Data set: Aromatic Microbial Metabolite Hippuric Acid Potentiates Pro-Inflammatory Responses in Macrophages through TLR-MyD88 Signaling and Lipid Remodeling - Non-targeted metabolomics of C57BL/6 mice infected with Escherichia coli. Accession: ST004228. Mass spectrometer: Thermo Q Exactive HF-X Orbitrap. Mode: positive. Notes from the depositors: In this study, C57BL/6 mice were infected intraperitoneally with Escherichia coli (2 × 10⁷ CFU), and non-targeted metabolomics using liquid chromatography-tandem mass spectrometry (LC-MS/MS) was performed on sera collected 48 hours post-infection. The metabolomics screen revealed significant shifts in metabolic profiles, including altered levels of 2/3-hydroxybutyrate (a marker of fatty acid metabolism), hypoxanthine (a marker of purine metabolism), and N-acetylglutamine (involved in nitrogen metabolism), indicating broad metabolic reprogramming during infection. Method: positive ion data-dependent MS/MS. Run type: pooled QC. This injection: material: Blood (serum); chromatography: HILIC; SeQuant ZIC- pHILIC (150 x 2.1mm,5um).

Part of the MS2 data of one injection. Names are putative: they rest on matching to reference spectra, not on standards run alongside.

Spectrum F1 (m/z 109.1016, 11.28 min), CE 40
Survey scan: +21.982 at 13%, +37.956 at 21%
strong (>30%): 67.055 [C5H7+ loss of C3H6] 109.102 [C8H13+ (precursor)]
medium (5-30%): 55.054 [C4H7+ loss of C4H6] 68.050 81.070 [C6H9+ loss of C2H4]
-> The ion is C8H13+.

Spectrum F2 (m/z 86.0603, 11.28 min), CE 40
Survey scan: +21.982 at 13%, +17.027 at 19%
strong (>30%): 86.060 [C4H8NO+ (precursor)]
medium (5-30%): 69.034 [C4H5O+ loss of NH3]
weak (<5%): 57.034 [C3H5O+ loss of CH3N] 83.088
-> The ion is C4H8NO+.

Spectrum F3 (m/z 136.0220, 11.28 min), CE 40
strong (>30%): 136.022 [C7H6NS+ (precursor)]
medium (5-30%): 109.011 [C6H5S+ loss of HCN]
weak (<5%): 59.936 102.994 111.060 129.900
-> The ion is C7H6NS+.

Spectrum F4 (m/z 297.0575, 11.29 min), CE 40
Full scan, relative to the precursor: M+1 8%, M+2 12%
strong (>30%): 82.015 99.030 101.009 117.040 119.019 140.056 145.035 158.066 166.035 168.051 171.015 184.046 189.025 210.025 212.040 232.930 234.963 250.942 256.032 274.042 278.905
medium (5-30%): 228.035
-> No confident match or formula.

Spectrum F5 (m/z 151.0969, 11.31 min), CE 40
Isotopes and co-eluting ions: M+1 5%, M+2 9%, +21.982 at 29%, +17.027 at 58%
strong (>30%): 89.060 [C4H9O2+ loss of C2H6O2]
medium (5-30%): 81.070 93.070 95.086 105.070 107.086 109.101 123.081
weak (<5%): 65.039 67.055 73.065 [C4H9O+ loss of C2H6O3] 79.054 [C6H7+ loss of H8O4] 98.985 99.857 109.065 123.034 133.086 133.102
-> Ion C6H15O4+, likely [M+H]+ of C6H14O4; structure open.
Structure candidates for C6H14O4 [M+H]+, most likely first: Triethylene glycol, OCCOCCOCCO 51%; not listed 49%

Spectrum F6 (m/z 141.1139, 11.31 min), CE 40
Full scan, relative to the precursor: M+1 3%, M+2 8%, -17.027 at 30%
strong (>30%): 85.076 [C4H9N2+ loss of C2H4N2] 112.087 [C5H10N3+ loss of CH3N] 141.114 [C6H13N4+ (precursor)]
medium (5-30%): 58.066 [C3H8N+ loss of C3H5N3] 71.061 [C3H7N2+ loss of C3H6N2] 95.086 98.072 [C4H8N3+ loss of C2H5N]
-> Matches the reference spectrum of Methenamine. Formula C6H12N4, ion [M+H]+, structure C1N2CN3CN1CN(C2)C3. Class: Organoheterocyclic compounds > Triazinanes.

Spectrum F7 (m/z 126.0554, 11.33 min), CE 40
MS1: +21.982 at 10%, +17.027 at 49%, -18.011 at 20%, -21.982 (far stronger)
strong (>30%): 126.055 [C6H8NO2+ (precursor)]
medium (5-30%): 62.014 80.050 [C5H6N+ loss of CH2O2] 85.057 107.942 108.045 [C6H6NO+ loss of H2O]
-> The ion is C6H8NO2+.

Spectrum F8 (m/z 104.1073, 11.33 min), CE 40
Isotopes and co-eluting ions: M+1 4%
strong (>30%): 104.107 [C5H14NO+ (precursor)]
medium (5-30%): 60.081 [C3H10N+ loss of C2H4O]
weak (<5%): 58.066 [C3H8N+ loss of C2H6O] 93.906
-> The ion is C5H14NO+.

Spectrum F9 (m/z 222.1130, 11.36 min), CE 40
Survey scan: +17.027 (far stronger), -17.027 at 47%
strong (>30%): 58.066 [C3H8N+ loss of C9H8O3] 222.113 [C12H16NO3+ (precursor)]
medium (5-30%): 60.081 [C3H10N+ loss of C9H6O3] 91.054 [C7H7+ loss of C5H9NO3] 107.050 [C7H7O+ loss of C5H9NO2] 118.042 [C8H6O+•] 119.049 [C8H7O+ loss of C4H9NO2] 135.044 [C8H7O2+ loss of C4H9NO] 149.024 [C8H5O3+ loss of C4H11N] 158.034 163.040 [C9H7O3+ loss of C3H9N] 166.088 [C9H12NO2+ loss of C3H4O] 178.124 [C11H16NO+ loss of CO2]
-> The ion is C12H16NO3+.

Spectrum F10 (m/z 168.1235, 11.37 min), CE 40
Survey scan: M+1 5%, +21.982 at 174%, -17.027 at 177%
strong (>30%): 89.060 [C4H9O2+ loss of C2H9NO2] 98.060 151.097 [C6H15O4+ loss of NH3]
medium (5-30%): 71.086 [C5H11+ loss of CH7NO4] 123.012 133.086 [C6H13O3+ loss of H2O + NH3] 150.055
weak (<5%): 58.065 59.049 [C3H7O+ loss of C3H11NO3] 86.097 153.042
-> The ion is C6H18NO4+. Class: Organooxygen compounds.

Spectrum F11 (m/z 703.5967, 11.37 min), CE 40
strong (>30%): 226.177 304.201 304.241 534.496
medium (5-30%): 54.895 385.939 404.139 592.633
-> Unassigned.

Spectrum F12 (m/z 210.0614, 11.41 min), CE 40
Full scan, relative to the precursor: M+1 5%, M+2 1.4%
strong (>30%): 129.019 [C5H5O4+ loss of CH7NO3] 139.003 147.029 [C5H7O5+ loss of CH5NO2] 157.013 [C6H5O5+ loss of 2 H2O + NH3] 175.024 [C6H7O6+ loss of H2O + NH3]
medium (5-30%): 57.908 111.008 [C5H3O3+ loss of CH9NO4] 123.011 193.034 [C6H9O7+ loss of NH3]
-> Level 2: Citric acid | C6H8O7 | [M+NH4]+ | O=C(O)CC(O)(CC(=O)O)C(=O)O
